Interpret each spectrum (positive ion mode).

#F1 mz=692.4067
ion 89.0598: 100 (C4H9O2+) | ion 133.0860: 57 (C6H13O3+) | ion 87.0440: 31 (C4H7O2+) | ion 99.0444: 25 (C5H7O2+) | ion 69.0341: 17 (C4H5O+) | ion 155.0706: 15 (C8H11O3+) | ion 111.0443: 12 (C6H7O2+) | ion 70.0656: 8 | ion 177.1122: 7 (C8H17O4+) | ion 81.0338: 7 (C5H5O+) |
ion 83.0493: 6 (C5H7O+) | ion 129.0549: 5 (C6H9O3+) | ion 447.3506: 4 | ion 95.0491: 4 (C6H7O+) | ion 644.4188: 4 | ion 428.9942: 4 | ion 374.9608: 4 | ion 485.4575: 4 | ion 197.9096: 4
What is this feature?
Ion formula C30H62NO16+; adduct and structure open. RT = 3.1 min

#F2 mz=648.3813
ion 89.0598: 100 (C4H9O2+) | ion 133.0860: 55 (C6H13O3+) | ion 87.0443: 35 (C4H7O2+) | ion 99.0441: 24 (C5H7O2+) | ion 155.0704: 16 (C8H11O3+) | ion 111.0439: 12 (C6H7O2+) | ion 69.0339: 10 (C4H5O+) | ion 177.1122: 10 (C8H17O4+) | ion 173.0809: 8 (C8H13O4+) | ion 83.0495: 7 (C5H7O+) |
ion 131.0704: 7 (C6H11O3+) | ion 73.0284: 6 (C3H5O2+) | ion 125.0599: 3 | ion 199.0965: 3 | ion 117.0908: 2 | ion 70.0653: 2 | ion 137.0598: 2
Which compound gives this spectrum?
Ion C28H58NO15+, likely [M+NH4]+ of C28H54O15; structure open. RT = 3.0 min.
Structure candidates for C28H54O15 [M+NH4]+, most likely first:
  0.14 OCCOCCOCCOCCOCCOCCOC1COC2C(OCCOCCOCCOCCOCCO)COC12 (in silico)
  0.86 something else

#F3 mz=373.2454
ion 86.0966: 100 (C5H12N+) | ion 197.1288: 12 (C10H17N2O2+ (C7H16N2O3 lost)) | ion 70.0654: 12 (C4H8N+) | ion 243.1311: 9 | ion 242.1516: 8 | ion 145.8828: 8 | ion 329.0929: 8 | ion 357.3701: 8 | ion 88.0647: 8 | ion 51.9655: 5
Which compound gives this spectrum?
Ion C17H33N4O5+, likely [M+H]+ of C17H32N4O5; structure open. RT = 2.7 min

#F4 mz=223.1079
ion 70.0655: 100 (C4H8N+ (C7H7NO3 lost)) | ion 120.0809: 39 (C8H10N+ (C3H5NO3 lost)) | ion 155.0815: 29 (C7H11N2O2+ (C4H4O lost)) | ion 223.1082: 20 (precursor) | ion 166.0867: 16 (C9H12NO2+ (C2H3NO lost)) | ion 205.0978: 8 (C11H13N2O2+ (H2O lost)) | ion 127.0868: 7 (C6H11N2O+ (C5H4O2 lost)) | ion 177.1027: 7 (C10H13N2O+ (CH2O2 lost)) | ion 84.9598: 6 | ion 101.0598: 6 (C5H9O2+ (C6H6N2O lost)) |
ion 191.0823: 4 (C10H11N2O2+ (CH4O lost)) | ion 149.0594: 4 (C9H9O2+ (C2H6N2O lost)) | ion 122.0965: 4 | ion 205.1333: 4 | ion 155.9776: 4 | ion 216.8221: 3 | ion 163.0747: 3 | ion 55.9451: 3
Identity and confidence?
Ion C11H15N2O3+, likely [M+H]+ of C11H14N2O3; structure open. RT = 0.8 min.
Structure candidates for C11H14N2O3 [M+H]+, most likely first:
  0.22 Glycyl-phenylalanine, NCC(=O)NC(Cc1ccccc1)C(=O)O
  0.78 something else

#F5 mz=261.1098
ion 261.1096: 100 (precursor) | ion 163.0757: 12 (C10H11O2+ (C3H7NaO2 lost)) | ion 59.0496: 12 (C3H7O+) | ion 141.0541: 5 (C7H9O3+ (C6H9NaO lost)) | ion 71.0131: 4 (C3H3O2+ (C10H15NaO2 lost)) | ion 84.9600: 4 | ion 137.0601: 4 (C8H9O2+ (C5H9NaO2 lost)) | ion 109.0289: 3 (C6H5O2+ (C7H13NaO2 lost)) | ion 81.0338: 3 (C5H5O+ (C8H13NaO3 lost)) | ion 93.0699: 3 (C7H9+ (C6H9NaO4 lost)) |
ion 111.0441: 3 (C6H7O2+ (C7H11NaO2 lost)) | ion 127.0395: 3 (C6H7O3+ (C7H11NaO lost)) | ion 99.9857: 2 | ion 52.8931: 2 | ion 73.9071: 2
Identity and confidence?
Ion C13H18NaO4+, likely [M+Na]+ of C13H18O4; structure open. This ion alone may not settle the call. RT = 4.3 min

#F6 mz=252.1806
ion 89.0599: 100 (C4H9O2+ (C7H17NO3 lost)) | ion 133.0863: 37 (C6H13O3+ (C5H13NO2 lost)) | ion 235.1541: 25 (C11H23O5+ (NH3 lost)) | ion 177.1119: 20 (C8H17O4+ (C3H9NO lost)) | ion 178.0253: 5 | ion 87.0442: 4 (C4H7O2+ (C7H19NO3 lost)) | ion 147.1020: 4 | ion 59.0495: 4 | ion 70.0654: 4 | ion 196.0374: 3
What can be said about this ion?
Ion formula C11H26NO5+; adduct and structure open. RT = 2.5 min

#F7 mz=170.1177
ion 107.0855: 100 (C8H11+ (CH5NO2 lost)) | ion 97.1013: 100 (C7H13+ (C2H3NO2 lost)) | ion 125.0962: 81 (C8H13O+ (CH3NO lost)) | ion 124.1124: 68 (C8H14N+ (CH2O2 lost)) | ion 83.0857: 68 (C6H11+ (C3H5NO2 lost)) | ion 128.9509: 64 | ion 170.1173: 59 (precursor) | ion 146.9614: 52 | ion 89.0711: 50 | ion 79.0543: 49 (C6H7+ (C3H9NO2 lost)) |
ion 110.0600: 47 (C6H8NO+ (C3H8O lost)) | ion 55.0548: 43 (C4H7+ (C5H9NO2 lost)) | ion 135.0805: 41 (C9H11O+ (H2O + NH3 lost)) | ion 93.0699: 31 (C7H9+ (C2H7NO2 lost)) | ion 72.0447: 31 (C3H6NO+ (C6H10O lost)) | ion 67.0546: 28 (C5H7+ (C4H9NO2 lost)) | ion 152.1071: 25 (C9H14NO+ (H2O lost)) | ion 142.1229: 24 (C8H16NO+ (CO lost)) | ion 81.0702: 11 (C6H9+ (C3H7NO2 lost)) | ion 111.0443: 11 (C6H7O2+ (C3H9N lost)) |
ion 153.0912: 10 (C9H13O2+ (NH3 lost)) | ion 88.9686: 10 | ion 100.1125: 10 (C6H14N+ (C3H2O2 lost)) | ion 57.0706: 9 (C4H9+ (C5H7NO2 lost)) | ion 138.0549: 8 | ion 117.0700: 8 (C9H9+ (2 H2O + NH3 lost)) | ion 111.0807: 8 (C7H11O+ (C2H5NO lost)) | ion 86.0604: 8 (C4H8NO+ (C5H8O lost))
What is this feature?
Ion formula C9H16NO2+; adduct and structure open. RT = 2.6 min.
Structure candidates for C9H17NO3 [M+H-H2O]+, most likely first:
  0.10 9-amino-9-oxononanoic acid, NC(=O)CCCCCCCC(=O)O
  0.90 something else

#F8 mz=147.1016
ion 89.0598: 100 (C4H9O2+ (C3H6O lost)) | ion 59.0496: 44 (C3H7O+ (C4H8O2 lost)) | ion 87.0442: 11 (C4H7O2+ (C3H8O lost)) | ion 124.0152: 9 | ion 85.0650: 6 (C5H9O+ (C2H6O2 lost)) | ion 128.9508: 4 | ion 91.0541: 3 | ion 53.0027: 3 | ion 84.0446: 3 | ion 130.0290: 3 |
ion 103.0756: 2 | ion 107.0708: 2
What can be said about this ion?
Ion formula C7H15O3+; adduct and structure open. RT = 2.4 min

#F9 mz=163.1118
ion 163.1120: 100 (precursor) | ion 145.1014: 61 (C11H13+ (H2O lost)) | ion 93.0700: 49 (C7H9+ (C4H6O lost)) | ion 107.0854: 46 (C8H11+ (C3H4O lost)) | ion 135.1168: 36 (C10H15+ (CO lost)) | ion 79.0544: 31 (C6H7+ (C5H8O lost)) | ion 140.0301: 31 | ion 117.0699: 29 (C9H9+ (C2H6O lost)) | ion 139.9826: 24 | ion 121.0650: 19 (C8H9O+ (C3H6 lost)) |
ion 119.0859: 18 (C9H11+ (C2H4O lost)) | ion 95.0856: 17 (C7H11+ (C4H4O lost)) | ion 135.0807: 17 (C9H11O+ (C2H4 lost)) | ion 105.0700: 17 (C8H9+ (C3H6O lost)) | ion 121.1012: 13 (C9H13+ (C2H2O lost)) | ion 55.0184: 13 (C3H3O+ (C8H12 lost)) | ion 91.0544: 13 (C7H7+ (C4H8O lost)) | ion 81.0700: 13 (C6H9+ (C5H6O lost)) | ion 116.9660: 11 | ion 113.9639: 11 |
ion 67.0546: 7 (C5H7+ (C6H8O lost)) | ion 107.0490: 7 (C7H7O+ (C4H8 lost)) | ion 95.0493: 5 (C6H7O+ (C5H8 lost)) | ion 57.0340: 4 (C3H5O+ (C8H10 lost)) | ion 69.0702: 4 (C5H9+ (C6H6O lost)) | ion 133.1016: 4 (C10H13+ (CH2O lost)) | ion 80.9452: 4 | ion 131.9748: 4
Best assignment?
Ion formula C11H15O+; adduct and structure open. RT = 3.9 min

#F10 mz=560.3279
ion 89.0598: 100 (C4H9O2+) | ion 133.0860: 56 (C6H13O3+) | ion 87.0442: 47 (C4H7O2+) | ion 99.0442: 38 (C5H7O2+) | ion 111.0441: 23 (C6H7O2+) | ion 155.0701: 20 (C8H11O3+) | ion 69.0339: 17 (C4H5O+) | ion 177.1124: 14 (C8H17O4+) | ion 543.2998: 11 (C24H47O13+ (NH3 lost)) | ion 125.0594: 9 (C7H9O2+) |
ion 70.0655: 7 | ion 73.0287: 6 (C3H5O2+) | ion 173.0810: 5 (C8H13O4+) | ion 131.0700: 4 (C6H11O3+) | ion 137.0594: 3 | ion 195.1234: 3 | ion 92.0802: 3 | ion 196.9800: 3
Best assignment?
Ion C24H50NO13+, likely [M+NH4]+ of C24H46O13; structure open. RT = 2.8 min

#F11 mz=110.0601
ion 82.0653: 100 (C5H8N+ (CO lost)) | ion 110.0602: 82 (precursor) | ion 87.0042: 14 | ion 105.0034: 12 | ion 67.0545: 11 (C5H7+ (HNCO lost)) | ion 67.0420: 11 | ion 81.0700: 9 | ion 55.0548: 8 (C4H7+ (C2HNO lost)) | ion 55.0183: 5 (C3H3O+ (C3H5N lost)) | ion 100.0245: 5 |
ion 65.0389: 5 (C5H5+ (CH3NO lost)) | ion 80.0497: 3 | ion 86.9928: 3 | ion 83.0604: 2
Annotation?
Ion formula C6H8NO+; adduct and structure open. RT = 2.2 min

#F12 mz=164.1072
ion 94.0652: 100 (C6H8N+ (C4H6O lost)) | ion 164.1069: 63 (precursor) | ion 93.0701: 18 (C7H9+ (C3H5NO lost)) | ion 121.0650: 16 (C8H9O+ (C2H5N lost)) | ion 113.9640: 10 | ion 131.0493: 6 | ion 131.9745: 5 | ion 103.0547: 4 | ion 91.0545: 4 | ion 100.0243: 4 |
ion 119.0855: 3 | ion 71.0496: 3 | ion 148.0877: 3 | ion 105.0701: 3 | ion 118.0348: 3 | ion 95.0861: 3 | ion 109.1013: 2 | ion 67.9336: 2 | ion 142.0264: 2 | ion 84.9592: 2 |
ion 63.0831: 2
What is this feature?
Ion C10H14NO+, likely [M+H]+ of C10H13NO; structure open. RT = 3.7 min

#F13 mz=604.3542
ion 89.0598: 100 (C4H9O2+) | ion 133.0859: 68 (C6H13O3+) | ion 99.0441: 40 (C5H7O2+) | ion 87.0442: 32 (C4H7O2+) | ion 155.0705: 20 (C8H11O3+) | ion 83.0494: 10 (C5H7O+) | ion 111.0442: 8 (C6H7O2+) | ion 177.1127: 7 (C8H17O4+) | ion 69.0338: 6 (C4H5O+) | ion 70.0656: 6 |
ion 73.0652: 6 (C4H9O+) | ion 73.0289: 6 (C3H5O2+) | ion 205.9230: 5 | ion 596.6633: 5 | ion 474.0777: 5 | ion 125.0597: 5 (C7H9O2+) | ion 90.0636: 5 | ion 135.1617: 5 | ion 215.9915: 5 | ion 193.9195: 5 |
ion 169.1307: 5
Identity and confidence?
Ion C26H54NO14+, likely [M+NH4]+ of C26H50O14; structure open. RT = 3.0 min.
Structure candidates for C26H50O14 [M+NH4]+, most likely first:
  0.11 OCCOCCOCCOCCOCCOC1COC2C(OCCOCCOCCOCCOCCO)COC12 (in silico)
  0.04 OCCOCCOCCOCCOCCOCCOC1COC2C(OCCOCCOCCOCCO)COC12 (in silico)
  0.85 something else

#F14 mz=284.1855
ion 239.1279: 100 (C13H19O4+ (C2H7N lost)) | ion 284.1850: 58 (precursor) | ion 135.1165: 56 (C10H15+ (C5H11NO4 lost)) | ion 105.0185: 53 (C3H5O4+ (C12H21N lost)) | ion 93.0699: 34 (C7H9+ (C8H17NO4 lost)) | ion 89.0601: 12 | ion 70.0656: 10 | ion 123.0415: 8 | ion 281.8564: 8 | ion 75.0434: 6 (C3H7O2+)
What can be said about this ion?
Ion formula C15H26NO4+; adduct and structure open. RT = 2.9 min

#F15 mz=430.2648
ion 87.0442: 100 (C4H7O2+) | ion 103.0389: 49 (C4H7O3+) | ion 89.0599: 39 (C4H9O2+) | ion 133.0859: 20 (C6H13O3+) | ion 59.0496: 16 (C3H7O+) | ion 70.0655: 10 | ion 101.8874: 5 | ion 132.0759: 5 | ion 223.2220: 4 | ion 170.0276: 4 |
ion 91.9533: 4 | ion 72.0810: 4 | ion 65.0882: 4
Which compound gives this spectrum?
Ion C18H40NO10+, likely [M+NH4]+ of C18H36O10; structure open. RT = 3.0 min.
Structure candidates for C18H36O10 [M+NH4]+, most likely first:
  0.19 CC(=O)OCCOCCOCCOCCOCCOCCOCCOCCO (in silico)
  0.04 OCCOCCOCCOC=COCCOCCOCCOCCOCCO
  0.77 something else

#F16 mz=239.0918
ion 139.0390: 100 (C7H7O3+ (C5H8O2 lost)) | ion 239.0908: 34 (precursor) | ion 89.0597: 32 (C4H9O2+ (C8H6O3 lost)) | ion 197.0811: 27 (C10H13O4+ (C2H2O lost)) | ion 221.0808: 26 (C12H13O4+ (H2O lost)) | ion 111.0441: 20 (C6H7O2+ (C6H8O3 lost)) | ion 179.0708: 19 (C10H11O3+ (C2H4O2 lost)) | ion 126.0551: 17 | ion 133.0864: 8 | ion 84.9600: 7 |
ion 127.0386: 6 (C6H7O3+ (C6H8O2 lost)) | ion 138.0928: 5 | ion 121.0452: 4 | ion 209.0665: 4 | ion 53.9560: 4 | ion 57.8953: 3
Best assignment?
Ion C12H15O5+, likely [M+H]+ of C12H14O5; structure open. RT = 2.5 min

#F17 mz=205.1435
ion 59.0496: 100 (C3H7O+ (C7H14O3 lost)) | ion 89.0598: 84 (C4H9O2+ (C6H12O2 lost)) | ion 103.0754: 19 (C5H11O2+ (C5H10O2 lost)) | ion 188.0706: 19 | ion 84.9599: 16 | ion 118.0650: 15 | ion 147.1017: 8 (C7H15O3+ (C3H6O lost)) | ion 101.0595: 8 (C5H9O2+ (C5H12O2 lost)) | ion 160.0757: 8 | ion 130.0650: 7 |
ion 87.0439: 5 (C4H7O2+ (C6H14O2 lost)) | ion 116.0532: 5 | ion 146.0609: 5 | ion 170.0587: 4 | ion 57.0340: 4 (C3H5O+ (C7H16O3 lost)) | ion 194.9042: 4 | ion 99.0439: 4 | ion 87.8829: 3 | ion 128.8717: 3 | ion 51.0694: 3
What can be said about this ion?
Ion formula C10H21O4+; adduct and structure open. RT = 2.8 min.
Structure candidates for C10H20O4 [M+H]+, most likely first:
  0.15 1,4,7,11-tetraoxacyclotetradecane, C1COCCCOCCOCCOC1
  0.04 1,4,8,11-tetraoxacyclotetradecane, C1COCCOCCCOCCOC1
  0.81 something else

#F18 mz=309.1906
ion 87.0442: 100 (C4H7O2+) | ion 101.0599: 28 (C5H9O2+) | ion 89.0599: 14 (C4H9O2+) | ion 59.0496: 7 (C3H7O+) | ion 133.0859: 4 | ion 103.0755: 2 | ion 113.0599: 2
Which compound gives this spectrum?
Best ion formula, uncertain: C14H29O7+. This ion alone may not settle the call. RT = 3.1 min

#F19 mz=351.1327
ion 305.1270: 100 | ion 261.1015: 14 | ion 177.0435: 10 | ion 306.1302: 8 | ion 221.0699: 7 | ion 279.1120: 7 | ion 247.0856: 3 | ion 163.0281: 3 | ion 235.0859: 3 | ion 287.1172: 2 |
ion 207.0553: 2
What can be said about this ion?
No confident match or formula. RT = 2.4 min

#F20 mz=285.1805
ion 285.1809: 100 (precursor) | ion 249.1601: 24 (C14H21N2O2+ (2 H2O lost)) | ion 267.1707: 20 (C14H23N2O3+ (H2O lost)) | ion 237.1602: 6 (C13H21N2O2+ (CH4O2 lost)) | ion 140.1623: 2 | ion 66.0145: 2
Which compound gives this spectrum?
Ion C14H25N2O4+, likely [M+H]+ of C14H24N2O4; structure open. RT = 2.1 min

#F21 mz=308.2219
ion 308.2209: 100 (precursor) | ion 290.2108: 26 (C18H28NO2+ (H2O lost)) | ion 291.1956: 6 (C18H27O3+ (NH3 lost)) | ion 91.0183: 5
Annotation?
Ion C18H30NO3+, likely [M+H]+ of C18H29NO3; structure open. RT = 4.0 min.
Structure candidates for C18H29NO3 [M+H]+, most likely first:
  0.15 O=C(O)CC1(CN2CC3(CCCCC3)CC2=O)CCCCC1
  0.85 something else

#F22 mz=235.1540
ion 89.0598: 100 (C4H9O2+ (C7H14O3 lost)) | ion 87.0443: 25 (C4H7O2+ (C7H16O3 lost)) | ion 133.0859: 15 (C6H13O3+ (C5H10O2 lost)) | ion 84.9599: 13 | ion 85.0649: 12 (C5H9O+ (C6H14O4 lost)) | ion 129.0908: 3 | ion 73.0653: 2
Annotation?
Ion C11H23O5+, likely [M+H]+ of C11H22O5; structure open. RT = 1.9 min.
Structure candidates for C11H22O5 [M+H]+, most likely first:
  0.38 2-[2-[2-(2-prop-2-enoxyethoxy)ethoxy]ethoxy]ethanol, C=CCOCCOCCOCCOCCO
  0.12 2-[2-[2-(2-prop-1-en-2-yloxyethoxy)ethoxy]ethoxy]ethanol, C=C(C)OCCOCCOCCOCCO
  0.50 something else

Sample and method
Source: Homo sapiens
MS platform: Q Exactive
Study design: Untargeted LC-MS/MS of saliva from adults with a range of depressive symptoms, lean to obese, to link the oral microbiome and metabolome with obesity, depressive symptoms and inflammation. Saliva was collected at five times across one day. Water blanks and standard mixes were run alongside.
This injection: material: saliva; extract: 80% methanol; time: 12:00 h
Project: SEED - Saliva Dataset
